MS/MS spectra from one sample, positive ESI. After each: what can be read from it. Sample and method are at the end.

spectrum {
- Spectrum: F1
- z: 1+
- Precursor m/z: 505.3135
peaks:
  107.0846=586 C8H11+
  119.0860=578 C9H11+
  133.0989=543
  145.1004=521 C11H13+
  157.1009=614 C12H13+
  159.1167=999 C12H15+
  161.1323=847 C12H17+
  173.1323=831 C13H17+
  175.1461=621
  183.1173=500 C14H15+
  185.1326=592 C14H17+
  187.1479=592 C14H19+
  197.1299=736
  215.1435=562 C15H19O+
  217.1614=592
  301.1781=472 C19H25O3+
  355.2599=483
  371.2552=700
}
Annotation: Ion formula C29H45O7+; adduct and structure open. It comes off at 139 s.
Structure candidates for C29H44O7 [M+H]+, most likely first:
COC(=O)CCC(C)C1CCC2C3C(OC(C)=O)CC4CC(OC(C)=O)CCC4(C)C3CC(=O)C12C (0.05)
COC(=O)CCC(C)C1CCC2C3C(OC(C)=O)CC4C(OC(C)=O)C(=O)CCC4(C)C3CCC12C (0.04)
COC(=O)CCC(C)C1CCC2C3CCC4CC(OC(C)=O)CCC4(C)C3C(=O)C(OC(C)=O)C12C (0.04)
other (0.87)

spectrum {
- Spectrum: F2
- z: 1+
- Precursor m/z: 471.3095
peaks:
  119.0860=468 C9H11+
  121.0994=444
  131.0854=392 C10H11+
  133.1003=582 C10H13+
  137.0946=332
  145.1009=438 C11H13+
  147.1151=347
  157.1020=304 C12H13+
  159.1157=580
  161.1312=358
  173.1315=999 C13H17+
  175.1478=620 C13H19+
  185.1320=353 C14H17+
  187.1474=873 C14H19+
  191.1431=502 C13H19O+
  199.1467=323
  379.2960=305
  407.2934=337 C28H39O2+ (loss of CH2O2 + H2O)
}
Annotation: Ion formula C29H43O5+; adduct and structure open. It comes off at 154 s.

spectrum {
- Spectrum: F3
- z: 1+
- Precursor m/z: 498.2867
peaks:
  126.0196=460
  149.0969=230 C10H13O+
  159.1167=311 C12H15+
  199.1490=518 C15H19+
  208.0629=466 C7H14NO4S+
  209.1320=243 C16H17+
  211.1464=238
  213.1638=580 C16H21+
  227.1413=269
  227.1776=559
  295.2412=225 C22H31+
  309.2502=222
  319.2408=392 C24H31+
  320.2470=259
  337.2538=999
  338.2547=314
  462.2661=944 C26H40NO4S+ (loss of 2 H2O)
  463.2619=290
}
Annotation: Ion formula C26H44NO6S+; adduct and structure open. Likely class: Steroids and steroid derivatives. It comes off at 126 s.

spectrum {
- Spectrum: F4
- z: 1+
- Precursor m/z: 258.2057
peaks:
  95.0485=115 C6H7O+
  95.0850=141 C7H11+
  103.0543=78 C8H7+
  107.0499=120 C7H7O+
  107.0853=101 C8H11+
  110.0678=112
  121.1088=100
  122.0959=92 C8H12N+
  123.1157=98
  131.0848=92 C10H11+
  148.0992=85
  163.0780=74
  189.1352=80
  222.1861=685 C14H24NO+ (loss of 2 H2O)
  223.1904=221
  240.1949=999 C14H26NO2+ (loss of H2O)
  241.1974=139
  258.2050=249 C14H28NO3+ precursor
}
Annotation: Ion formula C14H28NO3+; adduct and structure open. It comes off at 116 s.

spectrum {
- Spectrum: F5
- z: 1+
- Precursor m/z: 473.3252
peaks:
  119.0844=360
  121.1001=362
  133.1009=445 C10H13+
  145.1001=525 C11H13+
  147.1161=354 C11H15+
  157.1012=437 C12H13+
  159.1162=999 C12H15+
  161.1317=739 C12H17+
  173.1324=893 C13H17+
  175.1476=411 C13H19+
  185.1314=542 C14H17+
  187.1479=459 C14H19+
  191.1423=415 C13H19O+
  199.1473=790 C15H19+
  201.1634=385 C15H21+
  217.1569=343
  397.2715=652
  455.3153=422
}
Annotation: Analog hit: Dumortierigenin | CC1(C)CC(O)C23CC(OC2=O)C2(C)C(=CCC4C5(C)CCC(O)C(C)(C)C5CCC42C)C3C1 | [M+H]+ | delta +1.9793 | +O -CH2. 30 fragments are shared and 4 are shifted. Likely C29H44O5, observed as [M+H]+. The scaffold is a hypothesis. It comes off at 156 s.

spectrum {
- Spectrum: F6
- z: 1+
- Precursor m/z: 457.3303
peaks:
  107.0856=324 C8H11+
  119.0850=471 C9H11+
  133.1008=375 C10H13+
  145.1016=570 C11H13+
  147.1154=372
  159.1162=724 C12H15+
  161.1324=527 C12H17+
  163.1478=365 C12H19+
  171.1159=434 C13H15+
  173.1316=510 C13H17+
  175.1480=544 C13H19+
  185.1333=355 C14H17+
  187.1477=999 C14H19+
  189.1638=460 C14H21+
  199.1467=318
  201.1640=512 C15H21+
  227.1793=336 C17H23+
  233.1531=519
}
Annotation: Level 3: related to the [M+H]+ ion of Dumortierigenin, CC1(C)CC(O)C23CC(OC2=O)C2(C)C(=CCC4C5(C)CCC(O)C(C)(C)C5CCC42C)C3C1, with -CH2 (-14.0157 Da). (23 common, 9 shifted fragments) So [M+H]+ of C29H44O4. Treat the relationship as a lead only. It comes off at 160 s.

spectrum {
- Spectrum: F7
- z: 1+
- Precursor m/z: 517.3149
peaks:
  119.0843=215
  133.1007=243 C10H13+
  145.1009=309 C11H13+
  147.1159=272 C11H15+
  161.1315=248 C12H17+
  173.1326=492 C13H17+
  175.1481=999 C13H19+
  187.1473=494 C14H19+
  189.1631=237 C14H21+
  191.1424=224 C13H19O+
  215.1420=277 C15H19O+
  219.1375=250 C14H19O2+
  221.1544=327 C14H21O2+
  233.1533=362 C15H21O2+
  407.2920=319 C28H39O2+
  425.3024=333
  435.2877=417 C29H39O3+ (loss of CH6O4)
  453.2993=364 C29H41O4+ (loss of CH2O2 + H2O)
}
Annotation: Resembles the [M+H]+ spectrum of ilexgeninA (CC1CCC2(C(=O)O)CCC3(C)C(=CCC4C5(C)CCC(O)C(C)(C(=O)O)C5CCC43C)C2C1(C)O, m/z 503.3367); the precursor differs by +O -H2. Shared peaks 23, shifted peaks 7. Likely C30H44O7, observed as [M+H]+. The formula is firmer than the structure. It comes off at 163 s.

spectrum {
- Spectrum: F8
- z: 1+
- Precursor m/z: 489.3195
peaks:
  119.0849=609 C9H11+
  121.0996=465
  133.1011=909 C10H13+
  145.0996=716
  147.1169=475 C11H15+
  157.1010=432 C12H13+
  159.1156=786
  161.1321=732 C12H17+
  171.1165=534 C13H15+
  173.1314=999 C13H17+
  175.1474=702 C13H19+
  187.1467=767
  189.1256=484
  191.1419=512 C13H19O+
  199.1468=539 C15H19+
  201.1653=454
  203.1426=458 C14H19O+
  217.1565=538
}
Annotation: Ion formula C29H45O6+; adduct and structure open. It comes off at 157 s.
Structure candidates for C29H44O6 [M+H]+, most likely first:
CC1(C)CCC2(C(=O)O)CCC3=C(CCC4C3(C)CCC3C4(C)CC(O)C(O)C3(C)C(=O)O)C2C1 (0.16)
other (0.84)

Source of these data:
Organism or sample type: Mus musculus
Acquired on: impact
Study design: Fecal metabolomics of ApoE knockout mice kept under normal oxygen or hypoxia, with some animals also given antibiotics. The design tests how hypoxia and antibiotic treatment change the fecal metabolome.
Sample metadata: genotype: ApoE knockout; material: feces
Data set: ApoE-Knockout Mice Hypoxia Antibiotics
